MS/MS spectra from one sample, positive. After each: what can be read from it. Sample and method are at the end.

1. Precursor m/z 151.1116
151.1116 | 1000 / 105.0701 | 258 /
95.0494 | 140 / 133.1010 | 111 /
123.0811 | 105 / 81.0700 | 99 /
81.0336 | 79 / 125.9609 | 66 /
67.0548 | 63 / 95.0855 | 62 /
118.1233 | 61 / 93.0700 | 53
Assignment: Composition C10H15O+; not identified further. Retention 3.7 min.
Peak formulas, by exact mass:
  m/z 67.0548 C5H7+
  m/z 81.0336 C5H5O+
  m/z 81.0700 C6H9+
  m/z 93.0700 C7H9+
  m/z 95.0494 C6H7O+
  m/z 95.0855 C7H11+
  m/z 105.0701 C8H9+
  m/z 123.0811 C8H11O+
  m/z 133.1010 C10H13+
  m/z 151.1116 C10H15O+ precursor

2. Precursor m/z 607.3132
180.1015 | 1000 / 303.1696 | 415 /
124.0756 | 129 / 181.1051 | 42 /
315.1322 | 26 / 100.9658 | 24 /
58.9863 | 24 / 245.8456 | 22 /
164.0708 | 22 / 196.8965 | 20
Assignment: Composition C33H43N4O7+; not identified further. Likely class: Tetrapyrroles and derivatives. Retention 4.1 min.
Peak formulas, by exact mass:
  m/z 124.0756 C7H10NO+
  m/z 180.1015 C10H14NO2+
  m/z 303.1696 C17H23N2O3+

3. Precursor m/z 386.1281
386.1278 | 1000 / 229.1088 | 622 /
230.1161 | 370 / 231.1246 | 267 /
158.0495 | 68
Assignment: Ion C18H20N5O3S+, likely [M+H]+ of C18H19N5O3S; structure open. Likely class: Benzene and substituted derivatives. Retention 5.2 min.
Chance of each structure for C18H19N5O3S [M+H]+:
  11% Nc1ccc(S(=O)(=O)Nc2nc3ccccc3nc2N2CCOCC2)cc1
  89% other
Peak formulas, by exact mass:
  m/z 229.1088 C12H13N4O+
  m/z 230.1161 C12H14N4O+•
  m/z 231.1246 C12H15N4O+
  m/z 386.1278 C18H20N5O3S+ precursor

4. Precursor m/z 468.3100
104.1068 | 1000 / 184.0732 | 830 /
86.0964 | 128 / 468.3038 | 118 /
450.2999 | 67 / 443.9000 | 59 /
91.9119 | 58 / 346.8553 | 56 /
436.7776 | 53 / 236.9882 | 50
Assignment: Composition C22H47NO7P+; not identified further. Likely class: Glycerophospholipids. Retention 5.7 min.
Peak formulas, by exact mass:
  m/z 86.0964 C5H12N+
  m/z 104.1068 C5H14NO+
  m/z 184.0732 C5H15NO4P+
  m/z 468.3038 C22H47NO7P+ precursor

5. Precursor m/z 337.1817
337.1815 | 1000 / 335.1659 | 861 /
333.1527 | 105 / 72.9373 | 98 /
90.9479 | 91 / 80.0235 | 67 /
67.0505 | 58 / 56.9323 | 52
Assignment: No confident match or formula. Retention 7.0 min.

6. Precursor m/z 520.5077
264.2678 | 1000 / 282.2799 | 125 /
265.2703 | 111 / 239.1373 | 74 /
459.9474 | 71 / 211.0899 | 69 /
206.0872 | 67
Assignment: ceramide; Cer 18:1;O2/16:0; C34H67NO3; [M+H-H2O]+. Retention 10.5 min.
Peak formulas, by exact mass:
  m/z 264.2678 C18H34N+

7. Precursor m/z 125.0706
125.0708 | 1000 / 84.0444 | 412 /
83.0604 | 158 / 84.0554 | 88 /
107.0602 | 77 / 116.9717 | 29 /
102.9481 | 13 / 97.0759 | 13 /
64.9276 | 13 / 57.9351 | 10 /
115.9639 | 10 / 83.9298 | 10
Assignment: Composition C6H9N2O+; not identified further. Retention 11.8 min.
Peak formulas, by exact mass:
  m/z 83.0604 C4H7N2+
  m/z 84.0444 C4H6NO+
  m/z 107.0602 C6H7N2+
  m/z 125.0708 C6H9N2O+ precursor

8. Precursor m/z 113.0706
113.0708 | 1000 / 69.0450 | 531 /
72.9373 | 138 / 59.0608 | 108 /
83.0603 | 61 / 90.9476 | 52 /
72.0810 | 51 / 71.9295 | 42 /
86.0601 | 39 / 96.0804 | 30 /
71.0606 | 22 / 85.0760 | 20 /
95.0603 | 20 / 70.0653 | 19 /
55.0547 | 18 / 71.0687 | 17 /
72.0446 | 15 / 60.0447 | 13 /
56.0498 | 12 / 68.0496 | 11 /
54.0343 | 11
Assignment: Ion C5H9N2O+, likely [M+H]+ of C5H8N2O; structure open. Retention 11.8 min.
Chance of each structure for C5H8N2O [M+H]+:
  18% OCCn1ccnc1
  82% other
Peak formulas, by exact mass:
  m/z 59.0608 C2H7N2+
  m/z 69.0450 C3H5N2+
  m/z 71.0606 C3H7N2+
  m/z 83.0603 C4H7N2+
  m/z 86.0601 C4H8NO+
  m/z 113.0708 C5H9N2O+ precursor

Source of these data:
Source: Mus musculus
MS platform: Q Exactive
Study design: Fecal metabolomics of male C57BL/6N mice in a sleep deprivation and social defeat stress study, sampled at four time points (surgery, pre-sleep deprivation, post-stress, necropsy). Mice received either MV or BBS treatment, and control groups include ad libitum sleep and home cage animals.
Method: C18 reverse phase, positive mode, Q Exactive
Time: post stress
Latitude and longitude as deposited: 42.06 N, 87.67 W
Strain: C57BL/6N
Extract: methanol-water (1:1)
Treatment: MV
Material: stool
Sleep: sleep deprivation
Title: ONR Primary - Stool
